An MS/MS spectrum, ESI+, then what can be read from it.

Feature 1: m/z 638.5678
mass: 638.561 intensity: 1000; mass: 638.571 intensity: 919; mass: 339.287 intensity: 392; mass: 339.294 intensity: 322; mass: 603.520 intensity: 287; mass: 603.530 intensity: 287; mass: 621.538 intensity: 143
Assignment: Composition C39H76NO5+; not identified further. Likely class: Glycerolipids. Elutes at 823 s.
Peak assignments: 339.287 C21H39O3+; 603.530 C39H71O4+ (loss of H2O + NH3); 638.571 precursor

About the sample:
Organism or sample type: Homo sapiens
Preparation in this study: Plasma lipid extraction; UPLC (ACQUITY H-Class) coupled to TripleTOF 5600 mass spectrometer.
Material: plasma
Project: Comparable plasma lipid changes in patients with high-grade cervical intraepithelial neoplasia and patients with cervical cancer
